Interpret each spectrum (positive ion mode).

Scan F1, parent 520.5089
{"peaks": [[82.070, 3.99], [95.071, 4.18], [123.116, 4.37, "C9H15+"], [131.901, 3.99], [234.046, 4.44], [252.269, 20.73, "C17H34N+"], [256.262, 6.46, "C16H34NO+"], [264.125, 4.12], [264.268, 100.00, "C18H34N+"], [265.272, 18.57], [282.209, 4.37], [282.279, 15.01, "C18H36NO+"], [283.286, 7.48], [455.101, 3.99]]}
Assignment: Head-group and chain ions give ceramide: Cer 18:1;O2/16:0, C34H67NO3, [M+H-H2O]+. Elutes at 12.6 min.

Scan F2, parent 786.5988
{"peaks": [[63.003, 8.09], [86.096, 10.95, "C5H12N+"], [97.103, 8.89], [138.902, 10.63], [184.075, 100.00], [185.079, 20.79], [203.252, 8.89], [207.207, 8.57], [385.151, 8.41], [543.417, 8.89, "C31H60O5P+"], [581.398, 9.05], [587.535, 9.20], [727.521, 8.41], [778.599, 9.84]]}
Assignment: Composition C44H85NO8P+; not identified further. Elutes at 8.1 min.

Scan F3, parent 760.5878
{"peaks": [[67.881, 8.76], [86.098, 7.51], [115.074, 9.04], [184.073, 100.00], [185.082, 16.41, "C9H13O4+"], [233.171, 8.20], [263.241, 7.93], [290.938, 7.93], [347.105, 7.79], [366.966, 7.93], [396.172, 8.07], [576.482, 7.79], [758.032, 7.65], [760.586, 12.66, "precursor"]]}
Assignment: Lipid: PC 34:1 (C42H82NO8P, [M+H]+). Elutes at 11.8 min.

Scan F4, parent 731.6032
{"peaks": [[65.912, 5.66], [87.041, 5.21], [97.105, 4.98], [104.108, 5.21, "C5H14NO+"], [118.087, 5.96, "C5H12NO2+"], [171.183, 4.75], [175.141, 4.90], [184.074, 100.00], [185.079, 10.41], [185.895, 5.13], [313.275, 6.64], [393.245, 4.90], [591.536, 25.66], [592.542, 9.06]]}
Assignment: SM 36:1;O2, C41H83N2O6P, [M+H]+; sphingomyelin by its class-specific fragments. Elutes at 9.2 min.

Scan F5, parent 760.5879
{"peaks": [[87.051, 10.47], [113.059, 14.49, "C6H9O2+"], [184.073, 100.00], [185.073, 10.82], [185.095, 10.99], [190.927, 10.99], [222.143, 10.64], [226.951, 11.35], [561.505, 13.78], [641.511, 10.47], [672.658, 11.87], [756.637, 10.64], [757.988, 12.92], [758.623, 10.30]]}
Assignment: Fragments are those of a phosphatidylcholine. Mass fits PC 34:1, C42H82NO8P, as [M+H]+. Elutes at 12.6 min.

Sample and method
Acquired on: maXis
Run type: blank
Title: CF Strains ASM Media
Keywords: Cystic Fibrosis, isolates, pathogen
Repository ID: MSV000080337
